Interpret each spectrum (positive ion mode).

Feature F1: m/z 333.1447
* 241.0975, int 16.72 [C14H13N2O2+ (loss of C3H8O3)]
* 242.1049, int 5.76
* 255.1128, int 4.72 [C15H15N2O2+ (loss of C2H6O3)]
* 283.1069, int 5.07 [C16H15N2O3+ (loss of CH6O2)]
* 287.1391, int 4.24 [C16H19N2O3+ (loss of CH2O2)]
* 315.1340, int 100.00 [C17H19N2O4+ (loss of H2O)]
* 333.1458, int 55.76 [C17H21N2O5+ (precursor)]
Assignment: The ion is C17H21N2O5+. Confidence 1.00. Eluted at 3.2 min.

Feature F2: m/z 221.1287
* 115.0753, int 7.05 [C6H11O2+ (loss of C6H6N2)]
* 174.0788, int 13.01 [C10H10N2O+•]
* 175.0867, int 9.33 [C10H11N2O+ (loss of C2H6O)]
* 203.1177, int 54.93 [C12H15N2O+ (loss of H2O)]
* 204.1383, int 3.01
* 221.1284, int 100.00 [C12H17N2O2+ (precursor)]
Assignment: Ion C12H17N2O2+, likely [M+H]+ of C12H16N2O2; structure open. Confidence 0.90. Eluted at 3.3 min.

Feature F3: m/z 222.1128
* 120.0808, int 5.05 [C8H10N+ (loss of C4H6O3)]
* 123.1169, int 4.21 [C9H15+ (loss of C3HNO3)]
* 152.0709, int 4.41 [C8H10NO2+ (loss of C4H6O)]
* 161.0837, int 5.37
* 162.0910, int 6.92 [C10H12NO+ (loss of C2H4O2)]
* 166.0862, int 4.05 [C9H12NO2+ (loss of C3H4O)]
* 176.1068, int 17.43 [C11H14NO+ (loss of CH2O2)]
* 176.1428, int 6.20
* 190.0863, int 12.68 [C11H12NO2+ (loss of CH4O)]
* 204.1021, int 86.10 [C12H14NO2+ (loss of H2O)]
* 204.1376, int 18.19
* 222.1126, int 100.00 [C12H16NO3+ (precursor)]
Assignment: The ion is C12H16NO3+. Confidence 1.00. Eluted at 3.3 min.

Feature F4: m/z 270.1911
* 89.0597, int 64.84 [C4H9O2+ (loss of C7H19NO4)]
* 91.0542, int 4.16 [C7H7+ (loss of C4H21NO6)]
* 103.0753, int 100.00 [C5H11O2+ (loss of C6H17NO4)]
* 133.0859, int 42.21 [C6H13O3+ (loss of C5H15NO3)]
* 147.1015, int 29.44 [C7H15O3+ (loss of C4H13NO3)]
* 177.1122, int 8.58 [C8H17O4+ (loss of C3H11NO2)]
* 196.1329, int 5.57
* 209.1389, int 4.02 [C9H21O5+ (loss of C2H7NO)]
* 210.1478, int 4.70
* 252.1261, int 4.61
* 252.1568, int 4.98
* 253.1645, int 62.70 [C11H25O6+ (loss of NH3)]
Assignment: 2,5,8,11,14-Pentaoxahexadecan-16-ol, COCCOCCOCCOCCOCCO; C11H24O6, [M+NH4]+. No standard was run. Class: Organooxygen compounds. Confidence 0.93. Eluted at 3.3 min.
Ranked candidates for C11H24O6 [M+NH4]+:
2,5,8,11,14-Pentaoxahexadecan-16-ol, COCCOCCOCCOCCOCCO, p=0.93
not listed, p=0.07

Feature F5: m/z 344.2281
* 89.0597, int 100.00 [C4H9O2+]
* 133.0858, int 71.14 [C6H13O3+]
* 177.1120, int 17.90 [C8H17O4+ (loss of C6H17NO4)]
* 327.2013, int 34.03 [C14H31O8+ (loss of NH3)]
Assignment: heptaethylene glycol, OCCOCCOCCOCCOCCOCCOCCO; C14H30O8, [M+NH4]+. No standard was run. Class: Organooxygen compounds. Confidence 0.96. Eluted at 3.3 min.
Ranked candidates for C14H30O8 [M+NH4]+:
heptaethylene glycol, OCCOCCOCCOCCOCCOCCOCCO, p=0.96
not listed, p=0.04

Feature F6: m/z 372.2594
* 89.0598, int 100.00 [C4H9O2+]
* 133.0859, int 96.88 [C6H13O3+]
* 177.1122, int 27.51 [C8H17O4+ (loss of C8H21NO4)]
* 195.1225, int 4.76 [C8H19O5+ (loss of C8H19NO3)]
* 221.1380, int 5.13
* 239.1488, int 7.65 [C10H23O6+ (loss of C6H15NO2)]
* 283.1748, int 5.58 [C12H27O7+ (loss of C4H11NO)]
* 291.1229, int 4.58
* 319.1172, int 5.04
* 327.2014, int 76.61 [C14H31O8+ (loss of C2H7N)]
* 337.0919, int 4.12
* 337.1285, int 8.41
* 355.1387, int 4.53
* 372.2632, int 4.54 [C16H38NO8+ (precursor)]
Assignment: Ion C16H38NO8+, likely [M+NH4]+ of C16H34O8; structure open. Confidence 0.96. Eluted at 3.3 min.
Ranked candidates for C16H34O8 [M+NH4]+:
CCOCCOCCOCCOCCOCCOCCOCCO, p=0.20
not listed, p=0.80

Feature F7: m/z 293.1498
* 85.0285, int 1.71 [C4H5O2+]
* 99.0441, int 3.11 [C5H7O2+ (loss of C10H14N2O2)]
* 124.0758, int 2.09 [C7H10NO+ (loss of C8H11NO3)]
* 127.0391, int 1.50 [C6H7O3+ (loss of C9H14N2O)]
* 130.0863, int 4.37 [C6H12NO2+ (loss of C9H9NO2)]
* 136.0756, int 2.55 [C8H10NO+ (loss of C7H11NO3)]
* 152.0705, int 1.92 [C8H10NO2+ (loss of C7H11NO2)]
* 158.0601, int 4.37 [C10H8NO+ (loss of C5H13NO3)]
* 161.1076, int 2.29 [C10H13N2+ (loss of C5H8O4)]
* 173.0964, int 1.48 [C12H13O+ (loss of C3H8N2O3)]
* 230.1167, int 1.60 [C14H16NO2+ (loss of CH5NO2)]
* 233.1292, int 3.62 [C13H17N2O2+ (loss of C2H4O2)]
* 243.1134, int 2.18 [C14H15N2O2+ (loss of CH6O2)]
* 247.1459, int 3.54
* 248.1281, int 4.81 [C14H18NO3+ (loss of CH3NO)]
* 257.1299, int 2.50
* 261.0885, int 1.81
* 261.1239, int 6.52 [C14H17N2O3+ (loss of CH4O)]
* 275.1034, int 4.12
* 275.1396, int 16.99 [C15H19N2O3+ (loss of H2O)]
* 276.1232, int 3.71 [C15H18NO4+ (loss of NH3)]
* 293.1510, int 100.00 [C15H21N2O4+ (precursor)]
Assignment: The ion is C15H21N2O4+. Confidence 0.97. Eluted at 3.4 min.

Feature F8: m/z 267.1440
* 89.0598, int 21.13 [C4H9O2+ (loss of C7H14O5)]
* 117.0546, int 100.00 [C5H9O3+ (loss of C6H14O4)]
* 133.0859, int 11.02 [C6H13O3+ (loss of C5H10O4)]
* 231.1494, int 4.58
Assignment: Ion C11H23O7+, likely [M+H]+ of C11H22O7; structure open. Class: Carboxylic acids and derivatives. Confidence 1.00. Eluted at 3.4 min.
Ranked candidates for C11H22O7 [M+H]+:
COC(=O)COCCOCCOCCOCCO, p=0.37
not listed, p=0.63

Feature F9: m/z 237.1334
* 87.0441, int 23.01 [C4H7O2+ (loss of C6H14O4)]
* 89.0598, int 11.73 [C4H9O2+ (loss of C6H12O4)]
* 99.0441, int 100.00 [C5H7O2+ (loss of C5H14O4)]
* 117.0546, int 6.19 [C5H9O3+ (loss of C5H12O3)]
* 131.0703, int 6.49 [C6H11O3+ (loss of C4H10O3)]
* 133.0859, int 4.22 [C6H13O3+ (loss of C4H8O3)]
* 205.1075, int 6.22 [C9H17O5+ (loss of CH4O)]
Assignment: Ion C10H21O6+, likely [M+H]+ of C10H20O6; structure open. Class: Carboxylic acids and derivatives. Confidence 0.99. Eluted at 3.4 min.
Ranked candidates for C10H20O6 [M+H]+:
methyl 3-[2-[2-(2-hydroxyethoxy)ethoxy]ethoxy]propanoate, COC(=O)CCOCCOCCOCCO, p=0.07
COCCOC(=O)CCOCCOCCO (in silico), p=0.04
not listed, p=0.89

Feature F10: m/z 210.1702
* 99.0805, int 5.33 [C6H11O+ (loss of C3H13NO3)]
* 117.0910, int 100.00 [C6H13O2+ (loss of C3H11NO2)]
* 175.1329, int 7.24 [C9H19O3+ (loss of H2O + NH3)]
* 178.0863, int 12.62
* 193.1434, int 40.82 [C9H21O4+ (loss of NH3)]
Assignment: Ion C9H24NO4+, likely [M+NH4]+ of C9H20O4; structure open. Confidence 0.98. Eluted at 3.4 min.
Ranked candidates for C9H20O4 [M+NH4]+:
1-[2-(2-hydroxypropoxy)propoxy]propan-2-ol, CC(O)COCC(C)OCC(C)O, p=0.12
3-[3-(3-hydroxypropoxy)propoxy]propan-1-ol, OCCCOCCCOCCCO, p=0.08
not listed, p=0.80

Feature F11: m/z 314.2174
* 87.0441, int 4.02 [C4H7O2+]
* 89.0597, int 100.00 [C4H9O2+]
* 103.0753, int 4.07 [C5H11O2+]
* 133.0858, int 64.21 [C6H13O3+ (loss of C7H19NO4)]
* 147.1014, int 7.29 [C7H15O3+ (loss of C6H17NO4)]
* 177.1120, int 15.95
* 191.1276, int 6.66
* 195.1226, int 8.55 [C8H19O5+ (loss of C5H13NO2)]
* 297.1907, int 27.78 [C13H29O7+ (loss of NH3)]
Assignment: Ion C13H32NO7+, likely [M+NH4]+ of C13H28O7; structure open. Class: Organooxygen compounds. Confidence 1.00. Eluted at 3.5 min.
Ranked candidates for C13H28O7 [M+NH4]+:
hexaethylene glycol monomethyl ether, COCCOCCOCCOCCOCCOCCO, p=0.30
OCCCOCCOCCOCCOCCOCCO, p=0.25
CC(O)COCCOCCOCCOCCOCCO, p=0.07
not listed, p=0.38

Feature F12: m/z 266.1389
* 139.0389, int 7.65 [C7H7O3+ (loss of C7H13NO)]
* 216.1019, int 5.06 [C13H14NO2+ (loss of CH6O2)]
* 234.1125, int 5.29 [C13H16NO3+ (loss of CH4O)]
* 248.1281, int 100.00 [C14H18NO3+ (loss of H2O)]
* 266.1386, int 19.12 [C14H20NO4+ (precursor)]
Assignment: The ion is C14H20NO4+. Confidence 1.00. Eluted at 3.5 min.

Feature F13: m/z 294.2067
* 101.0596, int 1.11 [C5H9O2+ (loss of C12H19NO)]
* 138.1277, int 18.66 [C9H16N+ (loss of C8H12O3)]
* 188.1064, int 1.12
* 194.1170, int 1.04 [C11H16NO2+ (loss of C6H12O)]
* 196.1329, int 1.41 [C11H18NO2+ (loss of C6H10O)]
* 202.0858, int 0.94
* 216.1019, int 2.27
* 220.1325, int 1.67 [C13H18NO2+ (loss of C4H10O)]
* 230.1176, int 2.17
* 234.1115, int 1.65
* 234.1495, int 1.19 [C14H20NO2+ (loss of C3H8O)]
* 234.1848, int 1.25 [C15H24NO+ (loss of C2H4O2)]
* 236.1639, int 1.51 [C14H22NO2+ (loss of C3H6O)]
* 244.0959, int 1.63
* 248.1266, int 1.41
* 258.1089, int 1.13
* 262.1063, int 2.69
* 262.1268, int 4.42
* 276.0874, int 1.56
* 276.1209, int 9.34
* 276.1959, int 2.56 [C17H26NO2+ (loss of H2O)]
* 294.2062, int 100.00 [C17H28NO3+ (precursor)]
Assignment: The ion is C17H28NO3+. Confidence 0.91. Eluted at 3.5 min.

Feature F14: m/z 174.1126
* 104.0706, int 100.00 [C4H10NO2+ (loss of C4H6O)]
* 111.0804, int 5.66 [C7H11O+ (loss of CH5NO2)]
* 114.0914, int 24.71 [C6H12NO+ (loss of C2H4O2)]
* 125.0597, int 11.93 [C7H9O2+ (loss of CH7NO)]
* 142.0863, int 28.71 [C7H12NO2+ (loss of CH4O)]
* 143.0703, int 10.42 [C7H11O3+ (loss of CH5N)]
* 156.1020, int 7.20 [C8H14NO2+ (loss of H2O)]
Assignment: Ion C8H16NO3+, likely [M+H]+ of C8H15NO3; structure open. Confidence 0.91. Eluted at 3.6 min.

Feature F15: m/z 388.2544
* 87.0442, int 4.02 [C4H7O2+]
* 89.0598, int 100.00 [C4H9O2+]
* 133.0859, int 67.19 [C6H13O3+]
* 177.1121, int 20.20 [C8H17O4+]
* 371.2275, int 25.29 [C16H35O9+ (loss of NH3)]
Assignment: Octaethylene glycol, OCCOCCOCCOCCOCCOCCOCCOCCO; C16H34O9, [M+NH4]+. No standard was run. Class: Organooxygen compounds. Confidence 0.91. Eluted at 3.6 min.
Ranked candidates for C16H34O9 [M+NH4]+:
Octaethylene glycol, OCCOCCOCCOCCOCCOCCOCCOCCO, p=0.91
not listed, p=0.09

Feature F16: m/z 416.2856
* 89.0598, int 100.00 [C4H9O2+]
* 133.0859, int 93.85 [C6H13O3+]
* 177.1121, int 34.55 [C8H17O4+]
* 239.1490, int 23.36 [C10H23O6+ (loss of C8H19NO3)]
* 283.1752, int 6.70 [C12H27O7+ (loss of C6H15NO2)]
* 289.1074, int 7.20
* 299.1279, int 6.13
* 307.1180, int 6.46
* 317.1018, int 10.64
* 317.1381, int 7.65
* 321.0970, int 7.71
* 335.1123, int 17.33
* 335.1489, int 6.95
* 345.0967, int 5.87
* 345.1341, int 7.83
* 353.1218, int 11.36
* 363.1068, int 13.78
* 363.1453, int 10.49
* 371.2279, int 46.85 [C16H35O9+ (loss of C2H7N)]
* 381.1152, int 21.74
* 381.1622, int 8.27
* 399.1230, int 8.12
Assignment: Ion C18H42NO9+, likely [M+NH4]+ of C18H38O9; structure open. Class: Organooxygen compounds. Confidence 0.95. Eluted at 3.6 min.

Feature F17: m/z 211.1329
* 93.0699, int 5.99 [C7H9+ (loss of C5H10O3)]
* 95.0491, int 58.79 [C6H7O+ (loss of C6H12O2)]
* 99.0440, int 100.00 [C5H7O2+ (loss of C7H12O)]
* 109.0648, int 23.49 [C7H9O+ (loss of C5H10O2)]
* 133.1012, int 6.30 [C10H13+ (loss of C2H6O3)]
* 135.0803, int 14.07 [C9H11O+ (loss of C3H8O2)]
* 151.1117, int 11.90 [C10H15O+ (loss of C2H4O2)]
* 153.0909, int 23.46 [C9H13O2+ (loss of C3H6O)]
* 169.1222, int 28.49 [C10H17O2+ (loss of C2H2O)]
* 211.1328, int 4.82 [C12H19O3+ (precursor)]
Assignment: The ion is C12H19O3+. Confidence 1.00. Eluted at 3.6 min.

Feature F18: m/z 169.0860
* 81.0700, int 8.91 [C6H9+ (loss of C3H4O3)]
* 85.0649, int 10.62 [C5H9O+ (loss of C4H4O2)]
* 95.0855, int 6.31 [C7H11+ (loss of C2H2O3)]
* 99.0440, int 7.11 [C5H7O2+ (loss of C4H6O)]
* 99.0804, int 15.14 [C6H11O+ (loss of C3H2O2)]
* 109.0648, int 44.87 [C7H9O+ (loss of C2H4O2)]
* 111.0440, int 100.00 [C6H7O2+ (loss of C3H6O)]
* 123.0804, int 54.25 [C8H11O+ (loss of CH2O2)]
* 127.0753, int 61.96 [C7H11O2+ (loss of C2H2O)]
* 141.0909, int 4.90 [C8H13O2+ (loss of CO)]
* 151.0753, int 26.56 [C9H11O2+ (loss of H2O)]
* 169.0859, int 72.95 [C9H13O3+ (precursor)]
Assignment: Ion C9H13O3+, likely [M+H]+ of C9H12O3; structure open. Confidence 0.83. Eluted at 3.7 min.
Ranked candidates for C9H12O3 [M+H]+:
3-methyl-2-(3-oxobutyl)-2H-furan-5-one, CC(=O)CCC1OC(=O)C=C1C, p=0.22
3,5-dimethyl-5-(2-oxopropyl)furan-2-one, CC(=O)CC1(C)C=C(C)C(=O)O1, p=0.04
8-oxaspiro[4.5]decane-7,9-dione, O=C1CC2(CCCC2)CC(=O)O1, p=0.03
not listed, p=0.71

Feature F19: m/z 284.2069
* 87.0441, int 4.06 [C4H7O2+ (loss of C8H23NO4)]
* 89.0598, int 100.00 [C4H9O2+ (loss of C8H21NO4)]
* 103.0754, int 23.99 [C5H11O2+ (loss of C7H19NO4)]
* 133.0859, int 30.35 [C6H13O3+ (loss of C6H17NO3)]
* 147.1015, int 18.79 [C7H15O3+ (loss of C5H15NO3)]
* 191.1277, int 8.63 [C9H19O4+ (loss of C3H11NO2)]
* 267.1802, int 32.86 [C12H27O6+ (loss of NH3)]
Assignment: Ion C12H30NO6+, likely [M+NH4]+ of C12H26O6; structure open. Class: Organooxygen compounds. Confidence 0.98. Eluted at 3.7 min.
Ranked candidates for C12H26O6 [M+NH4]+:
CC(CO)OCC(C)OCCOCCOCCO (in silico), p=0.05
CC(O)COC(C)COCCOCCOCCO (in silico), p=0.05
COCCOCCOCCOCCOC(C)CO, p=0.03
not listed, p=0.87

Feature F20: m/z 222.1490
* 94.0652, int 2.33 [C6H8N+ (loss of C7H12O2)]
* 99.0440, int 2.48 [C5H7O2+ (loss of C8H13N)]
* 108.0808, int 6.79 [C7H10N+ (loss of C6H10O2)]
* 122.0963, int 2.79 [C8H12N+ (loss of C5H8O2)]
* 134.0963, int 4.45 [C9H12N+ (loss of C4H8O2)]
* 148.1118, int 2.80 [C10H14N+ (loss of C3H6O2)]
* 150.0914, int 10.35 [C9H12NO+ (loss of C4H8O)]
* 162.0546, int 2.34
* 162.0910, int 4.32 [C10H12NO+ (loss of C3H8O)]
* 162.1277, int 5.36 [C11H16N+ (loss of C2H4O2)]
* 176.1065, int 4.85 [C11H14NO+ (loss of C2H6O)]
* 176.1432, int 6.62 [C12H18N+ (loss of CH2O2)]
* 179.1062, int 2.67 [C11H15O2+ (loss of C2H5N)]
* 190.0861, int 7.86
* 190.1225, int 9.52 [C12H16NO+ (loss of CH4O)]
* 194.1173, int 5.20 [C11H16NO2+ (loss of C2H4)]
* 194.1540, int 2.05 [C12H20NO+ (loss of CO)]
* 204.0641, int 2.35
* 204.1021, int 8.59
* 204.1383, int 29.35 [C13H18NO+ (loss of H2O)]
* 208.0968, int 4.41
* 222.1488, int 100.00 [C13H20NO2+ (precursor)]
Assignment: The ion is C13H20NO2+. Confidence 0.99. Eluted at 3.7 min.

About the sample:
Source given for the study: environmental samples
Instrument: Q Exactive
Preparation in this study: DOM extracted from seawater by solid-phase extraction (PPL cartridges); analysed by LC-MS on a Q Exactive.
Extract: solid-phase extraction (PPL)
Material: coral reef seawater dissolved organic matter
Setting: coral reef
Method: Q Exactive LC-MS
Dataset: DOM - Curacao Coral Reef
